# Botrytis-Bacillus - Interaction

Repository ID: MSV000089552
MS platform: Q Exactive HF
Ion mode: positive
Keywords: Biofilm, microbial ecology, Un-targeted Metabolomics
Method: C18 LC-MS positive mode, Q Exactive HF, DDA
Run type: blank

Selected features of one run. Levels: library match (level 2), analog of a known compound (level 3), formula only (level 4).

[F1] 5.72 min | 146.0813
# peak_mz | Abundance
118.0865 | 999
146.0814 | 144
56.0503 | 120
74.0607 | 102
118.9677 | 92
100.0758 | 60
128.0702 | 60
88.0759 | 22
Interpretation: Ion C6H12NO3+, likely [M+H]+ of C6H11NO3; structure open. Estimated probability 0.92.
Peak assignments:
146.0814 precursor
128.0702 C6H10NO2+ (H2O lost)
118.0865 C5H12NO2+ (CO lost)
100.0758 C5H10NO+ (CH2O2 lost)
74.0607 C3H8NO+ (C3H4O2 lost)
56.0503 C3H6N+ (C3H6O3 lost)
Ranked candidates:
0.20 4-(2-hydroxyethyl)morpholin-2-one, O=C1CN(CCO)CCO1 as [M+H]+
0.19 Bicine, O=C(O)CN(CCO)CCO as [M+H-H2O]+
0.04 3-(2-hydroxyethylamino)oxolan-2-one, O=C1OCCC1NCCO as [M+H]+
0.57 none of these

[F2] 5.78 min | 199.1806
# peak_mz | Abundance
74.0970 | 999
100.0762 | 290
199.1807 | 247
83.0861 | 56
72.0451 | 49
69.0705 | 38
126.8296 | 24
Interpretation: Ion C11H23N2O+, likely [M+H]+ of C11H22N2O; structure open. Estimated probability 0.96.
Peak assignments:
199.1807 precursor
100.0762 C5H10NO+ (C6H13N lost)
83.0861 C6H11+
74.0970 C4H12N+
72.0451 C3H6NO+
Ranked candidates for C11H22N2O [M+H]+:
0.20 3-cyclohexyl-1,1-diethylurea, CCN(CC)C(=O)NC1CCCCC1
0.80 none of these

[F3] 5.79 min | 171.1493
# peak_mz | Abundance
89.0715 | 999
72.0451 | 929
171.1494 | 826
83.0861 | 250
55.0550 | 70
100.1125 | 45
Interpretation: Ion C9H19N2O+, likely [M+H]+ of C9H18N2O; structure open. Estimated probability 0.91.
Peak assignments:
171.1494 precursor
100.1125 C6H14N+ (C3H5NO lost)
89.0715 C3H9N2O+ (C6H10 lost)
83.0861 C6H11+ (C3H8N2O lost)
72.0451 C3H6NO+ (C6H13N lost)
55.0550 C4H7+
Ranked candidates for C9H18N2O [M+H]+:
0.28 3-Cyclohexyl-1,1-dimethylurea, CN(C)C(=O)NC1CCCCC1
0.72 none of these

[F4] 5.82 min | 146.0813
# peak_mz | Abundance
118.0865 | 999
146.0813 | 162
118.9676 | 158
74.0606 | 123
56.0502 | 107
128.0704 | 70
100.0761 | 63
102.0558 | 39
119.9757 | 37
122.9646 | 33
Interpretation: Ion C6H12NO3+, likely [M+H]+ of C6H11NO3; structure open. Estimated probability 0.91.
Peak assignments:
146.0813 precursor
128.0704 C6H10NO2+ (H2O lost)
118.0865 C5H12NO2+ (CO lost)
100.0761 C5H10NO+ (CH2O2 lost)
74.0606 C3H8NO+ (C3H4O2 lost)
56.0502 C3H6N+ (C3H6O3 lost)
Ranked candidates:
0.20 4-(2-hydroxyethyl)morpholin-2-one, O=C1CN(CCO)CCO1 as [M+H]+
0.19 Bicine, O=C(O)CN(CCO)CCO as [M+H-H2O]+
0.04 3-(2-hydroxyethylamino)oxolan-2-one, O=C1OCCC1NCCO as [M+H]+
0.57 none of these

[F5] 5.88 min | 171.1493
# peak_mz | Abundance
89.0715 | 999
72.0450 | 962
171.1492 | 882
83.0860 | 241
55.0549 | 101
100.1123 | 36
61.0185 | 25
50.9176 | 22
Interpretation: Ion C9H19N2O+, likely [M+H]+ of C9H18N2O; structure open. Estimated probability 0.90.
Peak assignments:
171.1492 precursor
89.0715 C3H9N2O+ (C6H10 lost)
83.0860 C6H11+ (C3H8N2O lost)
72.0450 C3H6NO+ (C6H13N lost)
55.0549 C4H7+
Ranked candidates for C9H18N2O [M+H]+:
0.28 3-Cyclohexyl-1,1-dimethylurea, CN(C)C(=O)NC1CCCCC1
0.72 none of these

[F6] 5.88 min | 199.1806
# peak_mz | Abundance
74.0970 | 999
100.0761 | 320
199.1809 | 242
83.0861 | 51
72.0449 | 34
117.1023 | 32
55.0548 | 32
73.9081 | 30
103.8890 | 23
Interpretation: Ion C11H23N2O+, likely [M+H]+ of C11H22N2O; structure open. Estimated probability 0.96.
Peak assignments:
199.1809 precursor
100.0761 C5H10NO+ (C6H13N lost)
83.0861 C6H11+
74.0970 C4H12N+
Ranked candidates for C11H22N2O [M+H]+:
0.20 3-cyclohexyl-1,1-diethylurea, CCN(CC)C(=O)NC1CCCCC1
0.80 none of these

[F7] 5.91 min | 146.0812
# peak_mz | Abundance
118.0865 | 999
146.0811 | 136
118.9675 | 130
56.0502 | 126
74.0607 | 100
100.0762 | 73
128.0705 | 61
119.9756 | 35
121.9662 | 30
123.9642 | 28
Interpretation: Ion C6H12NO3+, likely [M+H]+ of C6H11NO3; structure open. Estimated probability 0.91.
Peak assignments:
146.0811 precursor
128.0705 C6H10NO2+ (H2O lost)
118.0865 C5H12NO2+ (CO lost)
100.0762 C5H10NO+ (CH2O2 lost)
74.0607 C3H8NO+ (C3H4O2 lost)
56.0502 C3H6N+ (C3H6O3 lost)
Ranked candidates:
0.20 4-(2-hydroxyethyl)morpholin-2-one, O=C1CN(CCO)CCO1 as [M+H]+
0.19 Bicine, O=C(O)CN(CCO)CCO as [M+H-H2O]+
0.04 3-(2-hydroxyethylamino)oxolan-2-one, O=C1OCCC1NCCO as [M+H]+
0.57 none of these

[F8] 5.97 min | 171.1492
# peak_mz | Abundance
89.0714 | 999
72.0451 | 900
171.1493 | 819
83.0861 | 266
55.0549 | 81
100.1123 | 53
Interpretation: Ion C9H19N2O+, likely [M+H]+ of C9H18N2O; structure open. Estimated probability 0.90.
Peak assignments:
171.1493 precursor
100.1123 C6H14N+ (C3H5NO lost)
89.0714 C3H9N2O+ (C6H10 lost)
83.0861 C6H11+ (C3H8N2O lost)
72.0451 C3H6NO+ (C6H13N lost)
55.0549 C4H7+
Ranked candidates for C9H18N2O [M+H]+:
0.28 3-Cyclohexyl-1,1-dimethylurea, CN(C)C(=O)NC1CCCCC1
0.72 none of these

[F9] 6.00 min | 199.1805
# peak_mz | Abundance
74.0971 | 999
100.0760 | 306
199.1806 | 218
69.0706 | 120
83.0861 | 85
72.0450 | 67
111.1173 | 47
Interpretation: Ion C11H23N2O+, likely [M+H]+ of C11H22N2O; structure open. Estimated probability 0.96.
Peak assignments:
199.1806 precursor
111.1173 C8H15+ (C3H8N2O lost)
100.0760 C5H10NO+ (C6H13N lost)
83.0861 C6H11+
74.0971 C4H12N+
72.0450 C3H6NO+
69.0706 C5H9+
Ranked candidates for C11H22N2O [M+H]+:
0.20 3-cyclohexyl-1,1-diethylurea, CCN(CC)C(=O)NC1CCCCC1
0.80 none of these

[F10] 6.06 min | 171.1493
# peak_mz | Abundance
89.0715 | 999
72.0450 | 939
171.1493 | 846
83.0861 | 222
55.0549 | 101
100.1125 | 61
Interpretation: Ion C9H19N2O+, likely [M+H]+ of C9H18N2O; structure open. Estimated probability 0.90.
Peak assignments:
171.1493 precursor
100.1125 C6H14N+ (C3H5NO lost)
89.0715 C3H9N2O+ (C6H10 lost)
83.0861 C6H11+ (C3H8N2O lost)
72.0450 C3H6NO+ (C6H13N lost)
55.0549 C4H7+
Ranked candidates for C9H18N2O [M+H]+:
0.28 3-Cyclohexyl-1,1-dimethylurea, CN(C)C(=O)NC1CCCCC1
0.72 none of these

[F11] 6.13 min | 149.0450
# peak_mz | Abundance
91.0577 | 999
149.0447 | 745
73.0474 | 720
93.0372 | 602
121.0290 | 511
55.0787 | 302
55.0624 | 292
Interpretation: Unknown.

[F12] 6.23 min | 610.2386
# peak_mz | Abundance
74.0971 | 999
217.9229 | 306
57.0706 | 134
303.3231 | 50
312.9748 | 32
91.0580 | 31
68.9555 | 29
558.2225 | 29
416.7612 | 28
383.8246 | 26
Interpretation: Not annotated.

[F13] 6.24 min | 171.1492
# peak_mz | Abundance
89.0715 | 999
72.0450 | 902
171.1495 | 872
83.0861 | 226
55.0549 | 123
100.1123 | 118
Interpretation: Ion C9H19N2O+, likely [M+H]+ of C9H18N2O; structure open. Estimated probability 0.90.
Peak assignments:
171.1495 precursor
100.1123 C6H14N+ (C3H5NO lost)
89.0715 C3H9N2O+ (C6H10 lost)
83.0861 C6H11+ (C3H8N2O lost)
72.0450 C3H6NO+ (C6H13N lost)
55.0549 C4H7+
Ranked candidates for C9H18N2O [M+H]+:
0.28 3-Cyclohexyl-1,1-dimethylurea, CN(C)C(=O)NC1CCCCC1
0.72 none of these

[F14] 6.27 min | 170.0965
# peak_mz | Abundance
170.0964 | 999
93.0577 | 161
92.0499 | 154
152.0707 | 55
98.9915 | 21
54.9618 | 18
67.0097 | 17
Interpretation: Ion formula C12H12N+; adduct and structure open. Estimated probability 1.00.
Peak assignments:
170.0964 precursor
93.0577 C6H7N+•
92.0499 C6H6N+ (C6H6 lost)

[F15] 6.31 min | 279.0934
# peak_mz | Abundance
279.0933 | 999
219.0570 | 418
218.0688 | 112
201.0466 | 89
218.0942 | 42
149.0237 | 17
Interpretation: Not annotated.

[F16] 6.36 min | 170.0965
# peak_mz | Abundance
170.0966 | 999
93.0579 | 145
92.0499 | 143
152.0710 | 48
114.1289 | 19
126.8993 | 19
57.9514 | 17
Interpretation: Ion formula C12H12N+; adduct and structure open. Estimated probability 1.00.
Peak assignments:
170.0966 precursor
93.0579 C6H7N+•
92.0499 C6H6N+ (C6H6 lost)

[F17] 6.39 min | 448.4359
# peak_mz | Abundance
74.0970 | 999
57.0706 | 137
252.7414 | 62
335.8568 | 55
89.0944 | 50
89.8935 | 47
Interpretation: Unassigned.

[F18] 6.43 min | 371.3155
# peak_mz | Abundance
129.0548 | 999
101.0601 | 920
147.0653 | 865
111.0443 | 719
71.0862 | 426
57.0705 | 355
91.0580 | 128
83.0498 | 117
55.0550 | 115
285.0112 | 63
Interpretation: [M+H]+, C22H42O4, CCCCC(CC)COC(=O)CCCCC(=O)OCC(CC)CCCC, Di(2-ethylhexyl) adipate [level 2].
Peak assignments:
147.0653 C6H11O4+
129.0548 C6H9O3+
111.0443 C6H7O2+
101.0601 C5H9O2+
83.0498 C5H7O+
71.0862 C5H11+
57.0705 C4H9+
55.0550 C4H7+

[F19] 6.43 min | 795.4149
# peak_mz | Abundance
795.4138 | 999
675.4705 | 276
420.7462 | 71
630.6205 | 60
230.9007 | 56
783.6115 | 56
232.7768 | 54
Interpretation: Unknown.

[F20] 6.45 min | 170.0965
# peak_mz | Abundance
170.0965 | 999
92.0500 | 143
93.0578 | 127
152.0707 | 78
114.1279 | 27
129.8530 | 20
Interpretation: Ion formula C12H12N+; adduct and structure open. Estimated probability 1.00.
Peak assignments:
170.0965 precursor
93.0578 C6H7N+•
92.0500 C6H6N+ (C6H6 lost)

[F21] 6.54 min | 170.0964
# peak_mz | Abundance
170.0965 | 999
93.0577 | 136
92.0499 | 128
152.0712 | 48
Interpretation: Ion formula C12H12N+; adduct and structure open. Estimated probability 1.00.
Peak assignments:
170.0965 precursor
93.0577 C6H7N+•
92.0499 C6H6N+ (C6H6 lost)

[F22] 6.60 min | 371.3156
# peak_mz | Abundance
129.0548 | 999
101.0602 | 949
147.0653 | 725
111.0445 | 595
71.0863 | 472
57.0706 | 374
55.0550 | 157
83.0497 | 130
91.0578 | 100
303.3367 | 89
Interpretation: [M+H]+, C22H42O4, O=C(CCCCC(=O)OCC(CC)CCCC)OCC(CC)CCCC, Di(2-ethylhexyl) adipate [level 2].
Peak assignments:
147.0653 C6H11O4+
129.0548 C6H9O3+
111.0445 C6H7O2+
101.0602 C5H9O2+
83.0497 C5H7O+
71.0863 C5H11+
57.0706 C4H9+
55.0550 C4H7+

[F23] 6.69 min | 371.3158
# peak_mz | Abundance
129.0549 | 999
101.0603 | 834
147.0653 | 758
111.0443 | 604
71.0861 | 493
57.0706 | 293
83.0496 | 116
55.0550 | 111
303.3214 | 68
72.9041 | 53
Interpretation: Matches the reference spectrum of Di(2-ethylhexyl) adipate. Formula C22H42O4, ion [M+H]+, structure CCCCC(CC)COC(=O)CCCCC(=O)OCC(CC)CCCC.
Peak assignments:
147.0653 C6H11O4+
129.0549 C6H9O3+
111.0443 C6H7O2+
101.0603 C5H9O2+
83.0496 C5H7O+
71.0861 C5H11+
57.0706 C4H9+
55.0550 C4H7+

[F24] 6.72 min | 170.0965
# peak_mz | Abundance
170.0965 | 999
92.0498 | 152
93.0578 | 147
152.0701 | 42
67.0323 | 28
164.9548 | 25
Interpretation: Ion formula C12H12N+; adduct and structure open. Estimated probability 1.00.
Peak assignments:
170.0965 precursor
93.0578 C6H7N+•
92.0498 C6H6N+ (C6H6 lost)

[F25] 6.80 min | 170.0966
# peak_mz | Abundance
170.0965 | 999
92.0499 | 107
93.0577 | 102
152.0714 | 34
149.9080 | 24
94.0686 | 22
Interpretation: Ion formula C12H12N+; adduct and structure open. Estimated probability 1.00.
Peak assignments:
170.0965 precursor
93.0577 C6H7N+•
92.0499 C6H6N+ (C6H6 lost)

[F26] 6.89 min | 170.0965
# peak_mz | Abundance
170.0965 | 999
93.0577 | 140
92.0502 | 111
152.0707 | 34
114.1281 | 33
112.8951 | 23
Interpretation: Ion formula C12H12N+; adduct and structure open. Estimated probability 1.00.
Peak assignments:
170.0965 precursor
93.0577 C6H7N+•
92.0502 C6H6N+ (C6H6 lost)

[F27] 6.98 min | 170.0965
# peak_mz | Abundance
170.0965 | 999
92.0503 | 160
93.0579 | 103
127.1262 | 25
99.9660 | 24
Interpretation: Ion formula C12H12N+; adduct and structure open. Estimated probability 1.00.
Peak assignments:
170.0965 precursor
93.0579 C6H7N+•
92.0503 C6H6N+ (C6H6 lost)

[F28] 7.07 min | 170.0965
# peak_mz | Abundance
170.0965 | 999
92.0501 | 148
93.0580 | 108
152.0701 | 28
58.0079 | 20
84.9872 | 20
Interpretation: Ion formula C12H12N+; adduct and structure open. Estimated probability 1.00.
Peak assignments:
170.0965 precursor
93.0580 C6H7N+•
92.0501 C6H6N+ (C6H6 lost)

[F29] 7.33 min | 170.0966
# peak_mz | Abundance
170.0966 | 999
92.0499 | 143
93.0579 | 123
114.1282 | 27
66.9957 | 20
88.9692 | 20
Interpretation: Ion formula C12H12N+; adduct and structure open. Class: Benzene and substituted derivatives. Estimated probability 1.00.
Peak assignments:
170.0966 precursor
93.0579 C6H7N+•
92.0499 C6H6N+ (C6H6 lost)

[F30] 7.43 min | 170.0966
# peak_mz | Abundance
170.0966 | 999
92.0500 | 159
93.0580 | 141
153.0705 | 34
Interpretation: Ion formula C12H12N+; adduct and structure open. Estimated probability 1.00.
Peak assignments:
170.0966 precursor
153.0705 C12H9+ (NH3 lost)
93.0580 C6H7N+•
92.0500 C6H6N+ (C6H6 lost)

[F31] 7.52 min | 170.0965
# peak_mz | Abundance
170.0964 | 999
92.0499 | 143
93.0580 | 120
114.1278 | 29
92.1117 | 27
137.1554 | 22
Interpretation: Ion formula C12H12N+; adduct and structure open. Estimated probability 1.00.
Peak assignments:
170.0964 precursor
93.0580 C6H7N+•
92.0499 C6H6N+ (C6H6 lost)

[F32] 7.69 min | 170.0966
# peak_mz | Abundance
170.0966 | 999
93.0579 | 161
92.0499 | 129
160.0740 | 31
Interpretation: Ion formula C12H12N+; adduct and structure open. Estimated probability 1.00.
Peak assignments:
170.0966 precursor
93.0579 C6H7N+•
92.0499 C6H6N+ (C6H6 lost)

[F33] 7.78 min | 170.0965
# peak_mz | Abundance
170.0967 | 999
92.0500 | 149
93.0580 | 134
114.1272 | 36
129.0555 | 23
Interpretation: Ion formula C12H12N+; adduct and structure open. Estimated probability 1.00.
Peak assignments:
170.0967 precursor
93.0580 C6H7N+•
92.0500 C6H6N+ (C6H6 lost)

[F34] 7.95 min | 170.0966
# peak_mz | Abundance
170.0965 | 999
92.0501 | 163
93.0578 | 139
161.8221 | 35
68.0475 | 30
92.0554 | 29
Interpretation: Ion formula C12H12N+; adduct and structure open. Estimated probability 1.00.
Peak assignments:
170.0965 precursor
93.0578 C6H7N+•
92.0501 C6H6N+ (C6H6 lost)

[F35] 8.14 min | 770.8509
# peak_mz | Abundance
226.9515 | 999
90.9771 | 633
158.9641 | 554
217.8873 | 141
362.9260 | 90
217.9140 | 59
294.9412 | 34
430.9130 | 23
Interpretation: Unassigned.

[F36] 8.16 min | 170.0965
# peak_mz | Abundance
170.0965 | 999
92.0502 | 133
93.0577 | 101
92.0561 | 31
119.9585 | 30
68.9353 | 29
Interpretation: Ion formula C12H12N+; adduct and structure open. Estimated probability 1.00.
Peak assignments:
170.0965 precursor
93.0577 C6H7N+•
92.0502 C6H6N+ (C6H6 lost)

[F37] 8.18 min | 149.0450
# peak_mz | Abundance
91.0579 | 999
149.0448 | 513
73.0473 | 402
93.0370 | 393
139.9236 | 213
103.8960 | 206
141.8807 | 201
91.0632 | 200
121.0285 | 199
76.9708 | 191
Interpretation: Not annotated.

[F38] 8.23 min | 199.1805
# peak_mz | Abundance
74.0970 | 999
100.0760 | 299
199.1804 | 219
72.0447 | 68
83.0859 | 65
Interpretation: Ion C11H23N2O+, likely [M+H]+ of C11H22N2O; structure open. Estimated probability 0.96.
Peak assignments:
199.1804 precursor
100.0760 C5H10NO+ (C6H13N lost)
83.0859 C6H11+
74.0970 C4H12N+
72.0447 C3H6NO+
Ranked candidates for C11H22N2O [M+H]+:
0.20 3-cyclohexyl-1,1-diethylurea, CCN(CC)C(=O)NC1CCCCC1
0.80 none of these
